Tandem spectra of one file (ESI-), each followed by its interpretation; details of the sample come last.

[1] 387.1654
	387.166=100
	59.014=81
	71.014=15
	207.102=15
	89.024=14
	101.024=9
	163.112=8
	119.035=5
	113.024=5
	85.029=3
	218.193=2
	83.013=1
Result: Likely formula C18H28O9 ([M-H]-, ion C18H27O9-). Likely class: Fatty Acyls.
Chance of each structure for C18H28O9 [M-H]-: 30% 12:4+3O fatty acyl hexoside, O=C(O)CC1CCC(=O)C1CC=CCCOC1OC(CO)C(O)C(O)C1O; 7% CC=CC(CC1C(=O)CCC1CC(=O)O)OC1OC(CO)C(O)C(O)C1O; 5% beta-Glucopyranosyl-11-hydroxyjasmonic acid, CC(C=CCC1C(=O)CCC1CC(=O)O)OC1OC(CO)C(O)C(O)C1O; 4% O=C(O)CC1CCC(=O)C1CC=CCCOC1C(CO)OC(O)C(O)C1O; 4% CCC=CCC1C(=O)CC(OC2OC(CO)C(O)C(O)C2O)C1CC(=O)O; 50% something else
Annotated peaks: 387.166: precursor; 207.102: C12H15O3- (C6H12O6 lost); 163.112: C11H15O-; 119.035: C4H7O4-; 113.024: C5H5O3-; 101.024: C4H5O3-; 89.024: C3H5O3-; 71.014: C3H3O2-; 59.014: C2H3O2-

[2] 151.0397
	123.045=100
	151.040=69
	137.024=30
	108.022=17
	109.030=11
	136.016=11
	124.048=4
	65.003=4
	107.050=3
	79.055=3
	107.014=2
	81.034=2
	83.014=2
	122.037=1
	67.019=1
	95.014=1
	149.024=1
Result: Composition C8H7O3-; not identified further.
Annotated peaks: 151.040: precursor; 137.024: C7H5O3- (CH2 lost); 136.016: C7H4O3-•; 123.045: C7H7O2- (CO lost); 109.030: C6H5O2- (C2H2O lost); 108.022: C6H4O2-•

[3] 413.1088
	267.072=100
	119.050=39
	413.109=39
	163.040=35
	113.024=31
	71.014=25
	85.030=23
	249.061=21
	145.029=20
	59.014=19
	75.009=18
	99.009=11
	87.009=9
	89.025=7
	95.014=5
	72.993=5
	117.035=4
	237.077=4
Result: Composition C18H21O11-; not identified further.
Annotated peaks: 413.109: precursor; 267.072: C9H15O9- (C9H6O2 lost); 249.061: C9H13O8- (C9H8O3 lost); 163.040: C9H7O3-; 145.029: C9H5O2-; 119.050: C8H7O-; 117.035: C8H5O-; 113.024: C5H5O3-; 99.009: C4H3O3-; 95.014: C5H3O2-; 89.025: C3H5O3-; 87.009: C3H3O3-; 85.030: C4H5O2-; 75.009: C2H3O3-; 72.993: C2HO3-; 71.014: C3H3O2-; 59.014: C2H3O2-

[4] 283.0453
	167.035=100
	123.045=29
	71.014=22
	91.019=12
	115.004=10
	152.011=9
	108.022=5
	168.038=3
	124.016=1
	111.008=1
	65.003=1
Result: Likely formula C12H12O8 ([M-H]-, ion C12H11O8-). Likely class: Benzene and substituted derivatives.
Chance of each structure for C12H12O8 [M-H]-: 21% COc1cc(C(=O)OC(CC(=O)O)C(=O)O)ccc1O (in silico); 79% something else
Annotated peaks: 167.035: C8H7O4- (C4H4O4 lost); 123.045: C7H7O2- (C5H4O6 lost); 115.004: C4H3O4- (C8H8O4 lost); 71.014: C3H3O2-

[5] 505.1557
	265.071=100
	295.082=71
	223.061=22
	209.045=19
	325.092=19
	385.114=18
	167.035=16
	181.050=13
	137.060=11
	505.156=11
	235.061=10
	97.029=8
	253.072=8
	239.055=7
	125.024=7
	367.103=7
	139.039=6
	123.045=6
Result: Level 3: related to the [M-H]- ion of 1-[2,4,6-Trihydroxy-3,5-bis(beta-D-glucopyranosyl)phenyl]-3-phenyl-1-propanone, O=C(CCc1ccccc1)c1c(O)c(C2OC(CO)C(O)C(O)C2O)c(O)c(C2OC(CO)C(O)C(O)C2O)c1O, with -C6H4 (-76.0313 Da). (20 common, 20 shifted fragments) That gives C21H30O14 ([M-H]-).
Annotated peaks: 505.156: precursor; 385.114: C17H21O10- (C4H8O4 lost); 367.103: C17H19O9- (C4H10O5 lost); 325.092: C15H17O8- (C6H12O6 lost); 295.082: C14H15O7-; 265.071: C13H13O6-; 253.072: C12H13O6-; 239.055: C11H11O6-; 235.061: C12H11O5-; 223.061: C11H11O5-; 209.045: C10H9O5-; 181.050: C9H9O4-; 167.035: C8H7O4-; 139.039: C7H7O3-; 137.060: C8H9O2-; 125.024: C6H5O3-; 123.045: C7H7O2-; 97.029: C5H5O2-

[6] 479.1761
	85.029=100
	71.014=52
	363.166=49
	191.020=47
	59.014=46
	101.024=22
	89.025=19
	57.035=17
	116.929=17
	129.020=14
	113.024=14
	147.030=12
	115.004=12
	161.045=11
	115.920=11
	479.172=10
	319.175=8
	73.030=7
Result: Composition C20H31O13-; not identified further.
Annotated peaks: 479.172: precursor; 363.166: C16H27O9- (C4H4O4 lost); 319.175: C15H27O7- (C5H4O6 lost); 191.020: C6H7O7-; 161.045: C6H9O5-; 147.030: C5H7O5-; 129.020: C5H5O4-; 115.004: C4H3O4-; 113.024: C5H5O3-; 101.024: C4H5O3-; 89.025: C3H5O3-; 85.029: C4H5O2-; 73.030: C3H5O2-; 71.014: C3H3O2-; 59.014: C2H3O2-; 57.035: C3H5O-

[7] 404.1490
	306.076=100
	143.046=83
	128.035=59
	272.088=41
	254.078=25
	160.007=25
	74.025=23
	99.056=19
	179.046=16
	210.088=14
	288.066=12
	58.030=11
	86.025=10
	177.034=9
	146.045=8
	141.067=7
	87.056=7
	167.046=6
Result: Likely formula C16H27N3O7S ([M-H]-, ion C16H26N3O7S-). Likely class: Carboxylic acids and derivatives.
Chance of each structure for C16H27N3O7S [M-H]-: 20% CCCC(CC=O)SCC(NC(=O)CCC(N)C(=O)O)C(=O)NCC(=O)O; 80% something else
Annotated peaks: 306.076: C10H16N3O6S- (C6H10O lost); 288.066: C10H14N3O5S- (C6H12O2 lost); 272.088: C10H14N3O6- (C6H12OS lost); 254.078: C10H12N3O5- (C6H14O2S lost); 210.088: C9H12N3O3- (C7H14O4S lost); 179.046: C8H7N2O3-; 167.046: C7H7N2O3-; 160.007: C5H6NO3S-; 146.045: C5H8NO4-; 143.046: C5H7N2O3-; 141.067: C6H9N2O2-; 128.035: C5H6NO3-; 99.056: C4H7N2O-; 87.056: C3H7N2O-; 86.025: C3H4NO2-; 74.025: C2H4NO2-; 58.030: C2H4NO-

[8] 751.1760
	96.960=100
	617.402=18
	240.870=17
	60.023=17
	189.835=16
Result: Unassigned.

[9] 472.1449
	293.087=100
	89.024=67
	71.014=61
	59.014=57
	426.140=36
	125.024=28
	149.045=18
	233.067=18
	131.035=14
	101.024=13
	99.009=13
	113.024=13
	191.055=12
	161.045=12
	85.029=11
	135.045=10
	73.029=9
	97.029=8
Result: Composition C20H26NO12-; not identified further. Likely class: Organooxygen compounds.
Annotated peaks: 426.140: C19H24NO10- (CH2O2 lost); 293.087: C11H17O9- (C9H9NO3 lost); 233.067: C9H13O7-; 191.055: C7H11O6-; 161.045: C6H9O5-; 149.045: C5H9O5-; 135.045: C8H7O2-; 131.035: C5H7O4-; 125.024: C6H5O3-; 113.024: C5H5O3-; 101.024: C4H5O3-; 99.009: C4H3O3-; 97.029: C5H5O2-; 89.024: C3H5O3-; 85.029: C4H5O2-; 73.029: C3H5O2-; 71.014: C3H3O2-; 59.014: C2H3O2-

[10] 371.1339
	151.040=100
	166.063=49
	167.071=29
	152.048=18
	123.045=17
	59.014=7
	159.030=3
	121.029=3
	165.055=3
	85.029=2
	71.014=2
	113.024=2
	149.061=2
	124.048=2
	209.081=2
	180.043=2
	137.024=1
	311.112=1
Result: Likely formula C17H24O9 ([M-H]-, ion C17H23O9-).
Annotated peaks: 167.071: C9H11O3-; 166.063: C9H10O3-•; 152.048: C8H8O3-•; 151.040: C8H7O3-; 123.045: C7H7O2-; 59.014: C2H3O2-

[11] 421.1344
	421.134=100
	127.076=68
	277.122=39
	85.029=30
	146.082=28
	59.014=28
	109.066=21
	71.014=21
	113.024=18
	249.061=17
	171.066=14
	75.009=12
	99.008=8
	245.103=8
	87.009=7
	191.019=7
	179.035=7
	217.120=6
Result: Composition C17H25O12-; not identified further.
Annotated peaks: 421.134: precursor; 249.061: C9H13O8- (C8H12O4 lost); 245.103: C11H17O6- (C6H8O6 lost); 191.019: C6H7O7-; 179.035: C9H7O4-; 171.066: C8H11O4-; 127.076: C7H11O2-; 113.024: C5H5O3-; 109.066: C7H9O-; 99.008: C4H3O3-; 87.009: C3H3O3-; 85.029: C4H5O2-; 75.009: C2H3O3-; 71.014: C3H3O2-; 59.014: C2H3O2-

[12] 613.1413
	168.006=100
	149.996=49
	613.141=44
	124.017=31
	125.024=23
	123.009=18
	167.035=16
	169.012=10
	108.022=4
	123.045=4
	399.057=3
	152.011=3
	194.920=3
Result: Likely formula C26H30O17 ([M-H]-, ion C26H29O17-).
Annotated peaks: 613.141: precursor; 168.006: C7H4O5-•; 167.035: C8H7O4-; 125.024: C6H5O3-; 124.017: C6H4O3-•; 123.045: C7H7O2-

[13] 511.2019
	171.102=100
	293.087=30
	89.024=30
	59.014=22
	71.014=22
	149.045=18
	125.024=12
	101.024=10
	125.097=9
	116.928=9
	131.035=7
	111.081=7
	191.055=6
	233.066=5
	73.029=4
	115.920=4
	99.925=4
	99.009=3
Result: Best ion formula, uncertain: C21H35O14-.
Annotated peaks: 293.087: C11H17O9-; 233.066: C9H13O7-; 191.055: C7H11O6-; 171.102: C9H15O3-; 149.045: C5H9O5-; 131.035: C5H7O4-; 125.097: C8H13O-; 125.024: C6H5O3-; 111.081: C7H11O-; 101.024: C4H5O3-; 89.024: C3H5O3-; 71.014: C3H3O2-; 59.014: C2H3O2-

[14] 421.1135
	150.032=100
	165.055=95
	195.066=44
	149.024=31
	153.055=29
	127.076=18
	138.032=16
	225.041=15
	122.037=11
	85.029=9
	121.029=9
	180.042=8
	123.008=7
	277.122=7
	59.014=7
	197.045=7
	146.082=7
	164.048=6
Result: Likely formula C20H22O10 ([M-H]-, ion C20H21O10-).
Annotated peaks: 225.041: C10H9O6- (C10H12O4 lost); 197.045: C9H9O5-; 195.066: C10H11O4-; 165.055: C9H9O3-; 153.055: C8H9O3-; 150.032: C8H6O3-•; 149.024: C8H5O3-; 138.032: C7H6O3-•; 127.076: C7H11O2-; 122.037: C7H6O2-•; 121.029: C7H5O2-; 85.029: C4H5O2-; 59.014: C2H3O2-

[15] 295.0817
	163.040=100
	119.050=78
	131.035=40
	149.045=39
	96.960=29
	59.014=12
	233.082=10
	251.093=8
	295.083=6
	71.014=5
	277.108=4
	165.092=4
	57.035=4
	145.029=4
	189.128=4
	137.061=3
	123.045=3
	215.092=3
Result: Composition C14H15O7-; not identified further. Likely class: Cinnamic acids and derivatives.
Annotated peaks: 295.083: precursor; 251.093: C13H15O5- (CO2 lost); 233.082: C13H13O4- (CH2O3 lost); 165.092: C10H13O2- (C4H2O5 lost); 163.040: C9H7O3- (C5H8O4 lost); 149.045: C5H9O5- (C9H6O2 lost); 131.035: C5H7O4- (C9H8O3 lost); 119.050: C8H7O- (C6H8O6 lost); 71.014: C3H3O2-; 59.014: C2H3O2-; 57.035: C3H5O-

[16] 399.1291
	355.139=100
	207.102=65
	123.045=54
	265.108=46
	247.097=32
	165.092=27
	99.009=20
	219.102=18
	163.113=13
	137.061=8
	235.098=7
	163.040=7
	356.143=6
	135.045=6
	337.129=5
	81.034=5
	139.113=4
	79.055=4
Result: Likely formula C18H24O10 ([M-H]-, ion C18H23O10-).
Annotated peaks: 355.139: C17H23O8- (CO2 lost); 337.129: C17H21O7- (CH2O3 lost); 265.108: C14H17O5- (C4H6O5 lost); 247.097: C14H15O4- (C4H8O6 lost); 235.098: C13H15O4- (C5H8O6 lost); 219.102: C13H15O3- (C5H8O7 lost); 207.102: C12H15O3- (C6H8O7 lost); 165.092: C10H13O2-; 163.113: C11H15O-; 163.040: C9H7O3-; 139.113: C9H15O-; 137.061: C8H9O2-; 135.045: C8H7O2-; 123.045: C7H7O2-; 99.009: C4H3O3-; 81.034: C5H5O-; 79.055: C6H7-

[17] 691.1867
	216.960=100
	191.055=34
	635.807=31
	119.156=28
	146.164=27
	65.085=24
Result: Not annotated.

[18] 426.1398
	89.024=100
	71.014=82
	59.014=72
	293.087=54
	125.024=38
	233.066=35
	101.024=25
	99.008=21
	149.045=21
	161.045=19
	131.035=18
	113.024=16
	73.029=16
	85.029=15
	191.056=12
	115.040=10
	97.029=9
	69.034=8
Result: Composition C19H24NO10-; not identified further. Likely class: Organooxygen compounds.
Annotated peaks: 293.087: C11H17O9- (C8H7NO lost); 233.066: C9H13O7- (C10H11NO3 lost); 191.056: C7H11O6-; 161.045: C6H9O5-; 149.045: C5H9O5-; 131.035: C5H7O4-; 125.024: C6H5O3-; 115.040: C5H7O3-; 113.024: C5H5O3-; 101.024: C4H5O3-; 99.008: C4H3O3-; 97.029: C5H5O2-; 89.024: C3H5O3-; 85.029: C4H5O2-; 73.029: C3H5O2-; 71.014: C3H3O2-; 69.034: C4H5O-; 59.014: C2H3O2-

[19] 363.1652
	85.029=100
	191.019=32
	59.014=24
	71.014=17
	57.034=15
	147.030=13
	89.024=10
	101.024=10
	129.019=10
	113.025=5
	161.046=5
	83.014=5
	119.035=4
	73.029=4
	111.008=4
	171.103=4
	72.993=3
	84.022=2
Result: Best ion formula, uncertain: C16H27O9-.
Annotated peaks: 191.019: C6H7O7- (C10H20O2 lost); 161.046: C6H9O5-; 147.030: C5H7O5-; 129.019: C5H5O4-; 119.035: C4H7O4-; 113.025: C5H5O3-; 101.024: C4H5O3-; 89.024: C3H5O3-; 85.029: C4H5O2-; 83.014: C4H3O2-; 73.029: C3H5O2-; 71.014: C3H3O2-; 59.014: C2H3O2-; 57.034: C3H5O-

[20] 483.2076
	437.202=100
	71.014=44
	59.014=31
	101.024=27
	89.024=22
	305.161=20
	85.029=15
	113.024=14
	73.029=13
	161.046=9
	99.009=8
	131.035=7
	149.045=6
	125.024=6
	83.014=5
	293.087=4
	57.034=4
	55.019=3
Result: Level 3: related to the [M+HCOO]- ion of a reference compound, CC12CCC(C(OC3OC(COC4OCC(O)(CO)C4O)C(O)C(O)C3O)C1)C(C)(C)O2, with -C2H2 (-26.0157 Da). 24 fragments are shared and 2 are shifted. Likely C19H34O11, observed as [M+HCOO]-. Probably C2H2 fewer; the site is not known.
Annotated peaks: 437.202: C19H33O11- (CH2O2 lost); 305.161: C14H25O7- (C6H10O6 lost); 293.087: C11H17O9- (C9H18O4 lost); 161.046: C6H9O5-; 149.045: C5H9O5-; 131.035: C5H7O4-; 125.024: C6H5O3-; 113.024: C5H5O3-; 101.024: C4H5O3-; 99.009: C4H3O3-; 89.024: C3H5O3-; 85.029: C4H5O2-; 83.014: C4H3O2-; 73.029: C3H5O2-; 71.014: C3H3O2-; 59.014: C2H3O2-; 57.034: C3H5O-; 55.019: C3H3O-

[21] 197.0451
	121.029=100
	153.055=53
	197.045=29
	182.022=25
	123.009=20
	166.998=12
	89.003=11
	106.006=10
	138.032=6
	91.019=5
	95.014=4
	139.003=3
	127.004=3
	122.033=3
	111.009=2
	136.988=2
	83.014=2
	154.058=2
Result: Syringic acid, C9H10O5, [M-H]-, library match (level 2). SMILES C(=O)(O)c1cc(OC)c(O)c(OC)c1. Compound class: Benzene and substituted derivatives.
Annotated peaks: 197.045: precursor; 182.022: C8H6O5-•; 153.055: C8H9O3- (CO2 lost); 121.029: C7H5O2- (C2H4O3 lost); 95.014: C5H3O2- (C4H6O3 lost)

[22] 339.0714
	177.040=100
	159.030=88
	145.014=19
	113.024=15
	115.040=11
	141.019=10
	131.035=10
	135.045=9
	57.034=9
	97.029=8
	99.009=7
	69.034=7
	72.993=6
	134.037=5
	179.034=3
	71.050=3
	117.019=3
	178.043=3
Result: Likely formula C15H16O9 ([M-H]-, ion C15H15O9-). Likely class: Cinnamic acids and derivatives.
Annotated peaks: 177.040: C6H9O6- (C9H6O3 lost); 159.030: C6H7O5- (C9H8O4 lost); 145.014: C5H5O5- (C10H10O4 lost); 141.019: C6H5O4- (C9H10O5 lost); 135.045: C8H7O2-; 131.035: C5H7O4-; 115.040: C5H7O3-; 113.024: C5H5O3-; 99.009: C4H3O3-; 97.029: C5H5O2-; 72.993: C2HO3-; 69.034: C4H5O-; 57.034: C3H5O-

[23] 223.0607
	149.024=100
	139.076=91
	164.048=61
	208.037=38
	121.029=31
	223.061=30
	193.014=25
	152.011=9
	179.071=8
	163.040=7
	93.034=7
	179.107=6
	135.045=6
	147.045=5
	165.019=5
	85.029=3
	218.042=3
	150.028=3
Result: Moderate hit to Sinapic acid, O=C(O)C=Cc1cc(OC)c(O)c(OC)c1; C11H12O5 as [M-H]-. The formula is firmer than the structure. Belongs to Phenylpropanoids and polyketides / Cinnamic acids and derivatives.
Annotated peaks: 223.061: precursor; 208.037: C10H8O5-•; 193.014: C9H5O5- (C2H6 lost); 179.071: C10H11O3- (CO2 lost); 165.019: C8H5O4- (C3H6O lost); 164.048: C9H8O3-•; 163.040: C9H7O3- (C2H4O2 lost); 149.024: C8H5O3- (C3H6O2 lost); 135.045: C8H7O2- (C3H4O3 lost); 121.029: C7H5O2- (C4H6O3 lost); 93.034: C6H5O- (C5H6O4 lost)

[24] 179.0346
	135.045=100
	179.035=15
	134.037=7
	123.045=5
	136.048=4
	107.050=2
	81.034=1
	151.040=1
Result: Composition C9H7O4-; not identified further. Likely class: Cinnamic acids and derivatives.
Annotated peaks: 179.035: precursor; 135.045: C8H7O2- (CO2 lost); 123.045: C7H7O2- (C2O2 lost)

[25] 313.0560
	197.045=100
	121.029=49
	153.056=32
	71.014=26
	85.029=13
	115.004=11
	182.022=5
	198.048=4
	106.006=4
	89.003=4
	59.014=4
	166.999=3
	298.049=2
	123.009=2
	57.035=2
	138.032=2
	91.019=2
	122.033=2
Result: Likely formula C13H14O9 ([M-H]-, ion C13H13O9-). Likely class: Benzene and substituted derivatives.
Chance of each structure for C13H14O9 [M-H]-: 22% COc1cc(C(=O)OC(CC(=O)O)C(=O)O)cc(OC)c1O (in silico); 78% something else
Annotated peaks: 197.045: C9H9O5- (C4H4O4 lost); 153.056: C8H9O3- (C5H4O6 lost); 121.029: C7H5O2- (C6H8O7 lost); 115.004: C4H3O4- (C9H10O5 lost); 85.029: C4H5O2-; 71.014: C3H3O2-

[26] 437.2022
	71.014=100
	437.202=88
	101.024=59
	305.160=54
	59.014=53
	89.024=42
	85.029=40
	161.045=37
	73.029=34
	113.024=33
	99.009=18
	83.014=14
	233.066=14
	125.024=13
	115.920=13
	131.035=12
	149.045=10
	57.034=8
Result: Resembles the [M-H]- spectrum of 1-Octen-3-yl primeveroside (C=CC(CCCCC)OC1OC(COC2OCC(O)C(O)C2O)C(O)C(O)C1O, m/z 421.2079); the precursor differs by +O. (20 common, 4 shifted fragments) So [M-H]- of C19H34O11. Probably an extra oxygen (hydroxylated or oxidized form); the site is not known. The scaffold is a hypothesis. May be an in-source fragment of scan 20.
Annotated peaks: 437.202: precursor; 305.160: C14H25O7- (C5H8O4 lost); 233.066: C9H13O7-; 161.045: C6H9O5-; 149.045: C5H9O5-; 131.035: C5H7O4-; 125.024: C6H5O3-; 113.024: C5H5O3-; 101.024: C4H5O3-; 99.009: C4H3O3-; 89.024: C3H5O3-; 85.029: C4H5O2-; 83.014: C4H3O2-; 73.029: C3H5O2-; 71.014: C3H3O2-; 59.014: C2H3O2-; 57.034: C3H5O-

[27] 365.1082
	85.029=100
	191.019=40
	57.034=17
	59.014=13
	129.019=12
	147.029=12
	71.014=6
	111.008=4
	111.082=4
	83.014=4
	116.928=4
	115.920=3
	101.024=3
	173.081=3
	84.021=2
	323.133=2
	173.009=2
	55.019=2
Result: Likely formula C14H22O11 ([M-H]-, ion C14H21O11-).
Annotated peaks: 191.019: C6H7O7- (C8H14O4 lost); 147.029: C5H7O5-; 129.019: C5H5O4-; 111.008: C5H3O3-; 85.029: C4H5O2-; 71.014: C3H3O2-; 59.014: C2H3O2-; 57.034: C3H5O-

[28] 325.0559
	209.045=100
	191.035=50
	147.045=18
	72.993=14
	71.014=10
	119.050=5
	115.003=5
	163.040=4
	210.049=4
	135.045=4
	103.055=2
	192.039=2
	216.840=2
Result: Likely formula C14H14O9 ([M-H]-, ion C14H13O9-).
Annotated peaks: 209.045: C10H9O5- (C4H4O4 lost); 191.035: C10H7O4- (C4H6O5 lost); 163.040: C9H7O3- (C5H6O6 lost); 147.045: C9H7O2- (C5H6O7 lost); 119.050: C8H7O-; 115.003: C4H3O4-; 72.993: C2HO3-; 71.014: C3H3O2-

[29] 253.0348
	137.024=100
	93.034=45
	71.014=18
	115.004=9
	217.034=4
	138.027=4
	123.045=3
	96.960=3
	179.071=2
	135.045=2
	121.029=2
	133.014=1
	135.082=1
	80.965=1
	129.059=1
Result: Likely formula C11H10O7 ([M-H]-, ion C11H9O7-). Likely class: Benzene and substituted derivatives.
Chance of each structure for C11H10O7 [M-H]-: 10% 2-(4-hydroxybenzoyl)oxybutanedioic acid, O=C(O)CC(OC(=O)c1ccc(O)cc1)C(=O)O; 5% 2-(2-hydroxybenzoyl)oxybutanedioic acid, O=C(O)CC(OC(=O)c1ccccc1O)C(=O)O (in silico); 85% something else
Annotated peaks: 137.024: C7H5O3- (C4H4O4 lost); 115.004: C4H3O4- (C7H6O3 lost); 93.034: C6H5O- (C5H4O6 lost); 71.014: C3H3O2- (C8H6O5 lost)
